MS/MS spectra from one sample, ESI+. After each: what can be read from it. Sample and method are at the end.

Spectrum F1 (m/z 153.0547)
55.0184;0.087 <C3H3O+ (loss of C5H6O2)>|59.0735;0.049|67.0547;0.047 <C5H7+ (loss of C3H2O3)>|69.0339;0.060 <C4H5O+ (loss of C4H4O2)>|70.0655;0.044|79.0545;1.000 <C6H7+ (loss of C2H2O3)>|80.0578;0.042|81.0702;0.665 <C6H9+ (loss of C2O3)>|82.0735;0.041|88.0045;0.075|89.0022;0.048|95.0493;0.043 <C6H7O+ (loss of C2H2O2)>|97.0286;0.104 <C5H5O2+ (loss of C3H4O)>|97.0649;0.168 <C6H9O+ (loss of C2O2)>|107.0493;0.088 <C7H7O+ (loss of CH2O2)>|112.0870;0.044|125.0599;0.335 <C7H9O2+ (loss of CO)>|153.0549;0.711 <precursor>
-> Composition C8H9O3+; not identified further. Confidence 1.00. It comes off at 394 s.

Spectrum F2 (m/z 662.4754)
55.0548;0.184 <C4H7+>|57.0705;0.877 <C4H9+>|67.0547;0.317 <C5H7+>|69.0703;0.415 <C5H9+>|71.0859;0.564 <C5H11+>|81.0702;0.678 <C6H9+>|83.0858;0.491 <C6H11+>|85.1014;0.293 <C6H13+>|95.0857;1.000 <C7H11+>|96.0891;0.112|97.1014;0.250 <C7H13+>|107.0857;0.129 <C8H11+>|109.1014;0.545 <C8H13+>|111.1170;0.150 <C8H15+>|121.1013;0.175 <C9H13+>|123.1171;0.200 <C9H15+>|135.1170;0.152 <C10H15+>|179.0704;0.161 <C10H11O3+>|183.1747;0.146 <C12H23O+>|225.0763;0.152 <C11H13O5+>|521.4564;0.583 <C33H61O4+>|522.4593;0.188
-> PE 30:1, C35H68NO8P, [M+H]+; phosphatidylethanolamine by its class-specific fragments. It comes off at 396 s.

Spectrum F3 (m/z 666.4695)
57.0705;0.138 <C4H9+>|71.0858;0.123 <C5H11+>|121.0649;0.228 <C8H9O+>|204.1386;0.522 <C13H18NO+>|205.1419;0.116|276.1231;0.312 <C15H18NO4+>|288.1960;0.284 <C18H26NO2+>|294.1339;0.176 <C15H20NO5+>|297.1606;0.134 <C18H21N2O2+>|299.1755;0.201 <C18H23N2O2+>|315.2070;0.307 <C19H27N2O2+>|317.1501;0.143 <C17H21N2O4+>|317.1865;0.547 <C18H25N2O3+>|343.1661;0.161 <C19H23N2O4+>|343.2021;0.228 <C20H27N2O3+>|345.1815;0.464 <C19H25N2O4+>|347.1965;0.106 <C19H27N2O4+>|361.2127;1.000 <C20H29N2O4+>|362.2166;0.226|375.1926;0.129|389.1717;0.234|449.2649;0.125 <C24H37N2O6+>
-> The ion is best explained as C36H64N3O8+. It comes off at 403 s.

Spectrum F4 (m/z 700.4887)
57.0704;0.176 <C4H9+>|67.0547;0.047 <C5H7+>|69.0703;0.042 <C5H9+>|71.0859;0.124 <C5H11+>|81.0702;0.093 <C6H9+>|83.0858;0.053 <C6H11+>|85.1014;0.082 <C6H13+>|86.0966;0.397 <C5H12N+>|95.0857;0.163 <C7H11+>|109.1014;0.087 <C8H13+>|146.9820;1.000 <C2H5NaO4P+>|495.4420;0.042 <C31H59O4+>
-> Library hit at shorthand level: PC 28:0 | C36H72NO8P | [M+Na]+. Sum composition; the individual chains are not resolved. It comes off at 406 s.

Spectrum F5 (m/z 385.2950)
57.0705;0.104 <C4H9+>|69.0339;0.198 <C4H5O+>|71.0859;0.126 <C5H11+>|115.0392;1.000 <C5H7O3+>|116.0425;0.045|161.0447;0.120 <C6H9O5+>
-> Likely formula C22H40O5 ([M+H]+, ion C22H41O5+). Confidence 0.94. It comes off at 415 s.

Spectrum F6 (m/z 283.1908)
57.0704;0.122 <C4H9+>|60.0449;0.048|71.0859;0.135 <C5H11+>|79.0545;0.118 <C6H7+>|81.0702;0.092 <C6H9+>|89.0598;0.057|97.0651;0.086 <C6H9O+>|107.0494;0.093 <C7H7O+>|125.0599;0.425 <C7H9O2+>|135.0442;0.112 <C8H7O2+>|153.0549;1.000 <C8H9O3+>|154.0581;0.081|171.0654;0.564 <C8H11O4+>|172.0692;0.097
-> Likely formula C16H26O4 ([M+H]+, ion C16H27O4+). Confidence 0.98. It comes off at 430 s.
Candidates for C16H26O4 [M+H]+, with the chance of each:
- 2-(2-ethylhexoxycarbonyl)cyclohex-3-ene-1-carboxylic acid, CCCCC(CC)COC(=O)C1C=CCCC1C(=O)O 0.11
- not listed 0.89

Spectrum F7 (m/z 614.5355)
57.0704;0.711 <C4H9+>|67.0546;0.257 <C5H7+>|69.0703;0.086 <C5H9+>|71.0859;0.624 <C5H11+>|81.0701;0.567 <C6H9+>|83.0858;0.164 <C6H11+>|85.1014;0.353 <C6H13+>|95.0857;1.000 <C7H11+>|109.1014;0.395 <C8H13+>|123.1170;0.095 <C9H15+>|155.1433;0.271 <C10H19O+>|169.1588;0.121 <C11H21O+>|183.1745;0.155 <C12H23O+>|369.3003;0.109 <C22H41O4+>|383.3159;0.131 <C23H43O4+>|397.3318;0.795 <C24H45O4+>|398.3352;0.306|411.3471;0.781 <C25H47O4+>|412.3505;0.171|425.3629;0.698 <C26H49O4+>|426.3664;0.188|439.3789;0.103 <C27H51O4+>
-> [M+NH4]+ of TG 33:0, C36H68O6 (rule-based lipid annotation). It comes off at 434 s.

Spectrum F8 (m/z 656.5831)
57.0704;1.000 <C4H9+>|67.0547;0.211 <C5H7+>|69.0703;0.140 <C5H9+>|71.0859;0.859 <C5H11+>|74.0969;0.120|81.0701;0.591 <C6H9+>|83.0858;0.232 <C6H11+>|85.1013;0.429 <C6H13+>|95.0856;0.896 <C7H11+>|97.1013;0.133 <C7H13+>|99.0806;0.108 <C6H11O+>|109.1014;0.418 <C8H13+>|123.1170;0.166 <C9H15+>|127.1117;0.122 <C8H15O+>|155.1433;0.140 <C10H19O+>|383.3161;0.555 <C23H43O4+>|384.3196;0.113|411.3472;0.467 <C25H47O4+>|412.3501;0.166|439.3777;0.414 <C27H51O4+>|467.4091;0.292 <C29H55O4+>|468.4128;0.111
-> Composition C39H78NO6+; not identified further. Confidence 1.00. It comes off at 447 s.

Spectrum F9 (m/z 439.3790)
55.0548;0.108 <C4H7+>|57.0704;0.980 <C4H9+>|67.0547;0.219 <C5H7+>|69.0703;0.212 <C5H9+>|71.0859;0.783 <C5H11+>|81.0702;0.557 <C6H9+>|83.0858;0.122 <C6H11+>|85.1014;0.481 <C6H13+>|89.0599;0.225|95.0857;1.000 <C7H11+>|96.0890;0.043|97.1013;0.145 <C7H13+>|109.1014;0.393 <C8H13+>|110.1047;0.047|123.1170;0.122 <C9H15+>|133.0862;0.136|137.1327;0.100 <C10H17+>|155.1433;0.194 <C10H19O+>|183.1746;0.135 <C12H23O+>|211.2067;0.063 <C14H27O+>|239.1488;0.189|439.3787;0.503 <precursor>
-> Likely formula C27H52O5 ([M+H-H2O]+, ion C27H51O4+). Class: Glycerolipids. Confidence 0.92. It comes off at 458 s.

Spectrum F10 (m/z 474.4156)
57.0341;0.179 <C3H5O+>|57.0705;0.541 <C4H9+>|67.0547;0.116 <C5H7+>|69.0703;0.085 <C5H9+>|71.0859;0.521 <C5H11+>|81.0702;0.387 <C6H9+>|85.1014;0.394 <C6H13+>|89.0598;0.113|95.0856;0.610 <C7H11+>|97.1013;0.204 <C7H13+>|109.1013;0.197 <C8H13+>|123.1169;0.105 <C9H15+>|173.1540;0.113 <C10H21O2+>|229.1801;0.846 <C13H25O3+>|230.1833;0.149|257.2114;1.000 <C15H29O3+>|258.2146;0.192|285.2429;0.766 <C17H33O3+>|286.2460;0.120|313.2748;0.110 <C19H37O3+>|439.3782;0.335 <C27H51O4+ (loss of H2O + NH3)>|440.3824;0.102
-> Lipid: DG 24:0 (C27H52O5, [M+NH4]+). It comes off at 462 s.

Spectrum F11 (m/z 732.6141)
55.0548;0.189 <C4H7+>|57.0704;0.855 <C4H9+>|67.0547;0.621 <C5H7+>|69.0704;0.208 <C5H9+>|71.0860;0.585 <C5H11+>|79.0545;0.279 <C6H7+>|81.0702;0.819 <C6H9+>|83.0857;0.185 <C6H11+>|85.1014;0.425 <C6H13+>|91.0543;0.224 <C7H7+>|93.0699;0.254 <C7H9+>|95.0857;1.000 <C7H11+>|105.0701;0.271 <C8H9+>|109.1014;0.377 <C8H13+>|119.0858;0.289 <C9H11+>|133.1014;0.221 <C10H13+>|135.1170;0.189 <C10H15+>|155.1432;0.263 <C10H19O+>|203.1799;0.193 <C15H23+>|229.1798;0.202 <C13H25O3+>|411.3472;0.510 <C25H47O4+>|412.3503;0.193
-> Likely formula C45H78O6 ([M+NH4]+, ion C45H82NO6+). Confidence 0.98. It comes off at 466 s.

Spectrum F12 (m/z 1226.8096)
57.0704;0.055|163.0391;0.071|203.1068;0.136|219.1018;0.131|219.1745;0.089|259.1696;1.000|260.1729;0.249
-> Not annotated. It comes off at 467 s.

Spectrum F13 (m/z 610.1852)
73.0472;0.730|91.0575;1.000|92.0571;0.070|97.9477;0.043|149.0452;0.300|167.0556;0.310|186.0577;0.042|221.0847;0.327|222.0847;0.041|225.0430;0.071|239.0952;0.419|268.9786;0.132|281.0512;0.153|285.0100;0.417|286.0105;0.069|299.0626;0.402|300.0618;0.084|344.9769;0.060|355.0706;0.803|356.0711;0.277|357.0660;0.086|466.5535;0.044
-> Unknown. It comes off at 470 s.

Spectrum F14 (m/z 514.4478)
57.0341;0.421 <C3H5O+>|57.0704;0.044 <C4H9+>|59.0497;0.080 <C3H7O+>|67.0547;0.052 <C5H7+>|69.0703;0.090 <C5H9+>|71.0860;0.050 <C5H11+>|81.0702;0.124 <C6H9+>|83.0858;0.078 <C6H11+>|95.0857;0.091 <C7H11+>|99.0806;0.054 <C6H11O+>|109.1014;0.056 <C8H13+>|115.0756;0.079 <C6H11O2+>|157.1226;0.087 <C9H17O2+>|299.2223;0.042 <C17H31O4+>|323.2949;1.000 <C21H39O2+>|324.2984;0.223|327.2533;0.058 <C19H35O4+>
-> Level 4: C30H60NO5+. It comes off at 473 s.

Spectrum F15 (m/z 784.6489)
57.0704;0.670 <C4H9+>|67.0547;0.755 <C5H7+>|69.0703;0.357 <C5H9+>|71.0859;0.604 <C5H11+>|79.0545;0.307 <C6H7+>|81.0702;0.957 <C6H9+>|83.0857;0.348 <C6H11+>|85.1015;0.318 <C6H13+>|91.0543;0.319 <C7H7+>|93.0701;0.394 <C7H9+>|95.0857;1.000 <C7H11+>|105.0700;0.226 <C8H9+>|107.0856;0.306 <C8H11+>|109.1013;0.354 <C8H13+>|121.1013;0.242 <C9H13+>|133.1014;0.225 <C10H13+>|135.1171;0.263 <C10H15+>|184.0731;0.251 <C9H12O4+•>|233.0811;0.379 <C13H13O4+>|261.0763;0.230 <C14H13O5+>|279.0866;0.839 <C14H15O6+>|297.0971;0.516
-> Likely formula C49H82O6 ([M+NH4]+, ion C49H86NO6+). Confidence 0.94. It comes off at 478 s.

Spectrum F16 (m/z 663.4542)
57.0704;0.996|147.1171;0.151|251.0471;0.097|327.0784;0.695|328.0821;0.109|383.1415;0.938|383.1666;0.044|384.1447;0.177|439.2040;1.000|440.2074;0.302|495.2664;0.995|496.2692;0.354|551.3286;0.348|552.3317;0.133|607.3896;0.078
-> Unknown. It comes off at 481 s.

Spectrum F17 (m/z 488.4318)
57.0704;0.241 <C4H9+>|71.0131;0.134 <C3H3O2+>|71.0859;0.329 <C5H11+>|89.0235;1.000 <C3H5O3+>|107.0340;0.042 <C3H7O4+>|117.0183;0.048 <C4H5O4+>|135.0289;0.255 <C4H7O5+>
-> Likely formula C28H54O5 ([M+NH4]+, ion C28H58NO5+). Confidence 0.96. It comes off at 483 s.

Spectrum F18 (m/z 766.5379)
55.0548;0.342 <C4H7+>|57.0705;0.246 <C4H9+>|67.0547;0.860 <C5H7+>|69.0703;0.589 <C5H9+>|79.0545;0.501 <C6H7+>|81.0702;0.909 <C6H9+>|83.0858;0.447 <C6H11+>|91.0544;0.685 <C7H7+>|93.0701;0.607 <C7H9+>|95.0857;0.985 <C7H11+>|97.1013;0.262 <C7H13+>|105.0701;0.424 <C8H9+>|107.0857;0.362 <C8H11+>|109.1014;0.367 <C8H13+>|117.0700;0.223 <C9H9+>|119.0858;0.574 <C9H11+>|121.1014;0.511 <C9H13+>|131.0859;0.260 <C10H11+>|133.1013;0.320 <C10H13+>|135.1169;0.284 <C10H15+>|184.0735;0.375 <C5H15NO4P+>|339.2901;1.000 <C21H39O3+>
-> Composition C43H77NO8P+; not identified further. Confidence 0.99. It comes off at 491 s.

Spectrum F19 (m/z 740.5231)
55.0548;0.226 <C4H7+>|57.0704;0.559 <C4H9+>|67.0546;0.572 <C5H7+>|69.0703;0.335 <C5H9+>|71.0859;0.521 <C5H11+>|79.0545;0.402 <C6H7+>|81.0701;0.788 <C6H9+>|83.0857;0.359 <C6H11+>|85.1014;0.326 <C6H13+>|91.0543;0.489 <C7H7+>|93.0701;0.414 <C7H9+>|95.0857;0.980 <C7H11+>|97.1013;0.196 <C7H13+>|105.0701;0.371 <C8H9+>|109.1014;0.439 <C8H13+>|117.0699;0.194 <C9H9+>|119.0858;0.284 <C9H11+>|133.1014;0.182 <C10H13+>|147.1170;0.229 <C11H15+>|203.1797;0.206 <C15H23+>|313.2741;1.000 <C19H37O3+>|314.2776;0.234
-> Composition C41H75NO8P+; not identified further. Confidence 1.00. It comes off at 493 s.

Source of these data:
Organism: Mus musculus
Mass spectrometer: Q Exactive
Method: C18 positive mode DDA Q Exactive
Data set: Maternal Infant Mouse Antibiotics
Tags: antibiotics, milk
